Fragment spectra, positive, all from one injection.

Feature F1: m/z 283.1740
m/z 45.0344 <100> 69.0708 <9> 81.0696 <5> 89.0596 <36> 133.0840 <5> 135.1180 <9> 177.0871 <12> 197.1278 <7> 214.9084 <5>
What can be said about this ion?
[M+H]+ of C12H26O7: Hexaethylene glycol, OCCOCCOCCOCCOCCOCCO. Likely class: Organooxygen compounds. (p = 0.94).
Candidates for C12H26O7 [M+H]+, with the chance of each: 0.94 Hexaethylene glycol, OCCOCCOCCOCCOCCOCCO; 0.06 something else
Fragment ions: 45.0344: C2H5O+; 69.0708: C5H9+; 81.0696: C6H9+; 89.0596: C4H9O2+ (piece *CCOCCO)

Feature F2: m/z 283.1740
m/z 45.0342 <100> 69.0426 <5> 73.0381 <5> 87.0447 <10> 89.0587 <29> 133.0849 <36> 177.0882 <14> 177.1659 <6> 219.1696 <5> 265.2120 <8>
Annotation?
[M+H]+ of C12H26O7: Hexaethylene glycol, OCCOCCOCCOCCOCCOCCO. Likely class: Organooxygen compounds. (p = 0.93).
Candidates for C12H26O7 [M+H]+, with the chance of each: 0.93 Hexaethylene glycol, OCCOCCOCCOCCOCCOCCO; 0.07 something else
Fragment ions: 45.0342: C2H5O+; 87.0447: C4H7O2+; 89.0587: C4H9O2+ (piece *CCOCCO); 133.0849: C6H13O3+ (piece *CCOCCOCCO)

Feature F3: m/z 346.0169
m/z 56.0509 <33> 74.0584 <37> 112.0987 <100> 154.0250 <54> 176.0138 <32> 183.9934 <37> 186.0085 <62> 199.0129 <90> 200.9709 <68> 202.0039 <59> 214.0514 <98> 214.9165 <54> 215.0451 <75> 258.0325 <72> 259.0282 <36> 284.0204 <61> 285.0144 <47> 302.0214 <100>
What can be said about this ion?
Unknown.

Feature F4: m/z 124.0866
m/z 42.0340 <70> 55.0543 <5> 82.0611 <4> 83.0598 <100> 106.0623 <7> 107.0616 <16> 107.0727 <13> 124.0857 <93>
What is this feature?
Composition C6H10N3+; not identified further. (p = 1.00).
Fragment ions: 42.0340: C2H4N+; 55.0543: C4H7+; 83.0598: C4H7N2+; 124.0857: precursor

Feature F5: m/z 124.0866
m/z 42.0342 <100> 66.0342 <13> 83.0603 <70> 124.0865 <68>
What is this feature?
Composition C6H10N3+; not identified further. (p = 0.98).
Fragment ions: 42.0342: C2H4N+; 66.0342: C4H4N+; 83.0603: C4H7N2+; 124.0865: precursor

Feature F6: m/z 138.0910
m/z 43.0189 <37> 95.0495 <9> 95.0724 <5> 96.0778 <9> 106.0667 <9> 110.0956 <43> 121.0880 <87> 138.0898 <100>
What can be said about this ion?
Composition C8H12NO+; not identified further. (p = 1.00).
Candidates, with the chance of each: 0.09 2,4,6-Trimethylpyridine 1-oxide, Cc1cc(C)[n+]([O-])c(C)c1 as [M+H]+; 0.07 1-hydroxy-3,4,5-trimethylpyridin-1-ium, Cc1c[n+](O)cc(C)c1C as [M]+; 0.06 1-hydroxy-2,3,6-trimethylpyridin-1-ium, Cc1ccc(C)[n+](O)c1C as [M]+; 0.78 something else
Fragment ions: 95.0495: C6H7O+; 110.0956: C7H12N+; 121.0880: C8H11N+•; 138.0898: precursor

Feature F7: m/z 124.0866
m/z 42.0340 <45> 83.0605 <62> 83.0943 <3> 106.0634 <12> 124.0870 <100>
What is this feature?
Composition C6H10N3+; not identified further. (p = 1.00).
Fragment ions: 42.0340: C2H4N+; 83.0605: C4H7N2+; 124.0870: precursor

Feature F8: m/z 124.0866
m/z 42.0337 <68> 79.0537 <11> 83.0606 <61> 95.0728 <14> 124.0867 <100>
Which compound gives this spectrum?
Composition C6H10N3+; not identified further. (p = 1.00).
Fragment ions: 42.0337: C2H4N+; 83.0606: C4H7N2+; 124.0867: precursor

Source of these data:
Sample origin: Homo sapiens
MS platform: 6545 Q-TOF LC/MS
Study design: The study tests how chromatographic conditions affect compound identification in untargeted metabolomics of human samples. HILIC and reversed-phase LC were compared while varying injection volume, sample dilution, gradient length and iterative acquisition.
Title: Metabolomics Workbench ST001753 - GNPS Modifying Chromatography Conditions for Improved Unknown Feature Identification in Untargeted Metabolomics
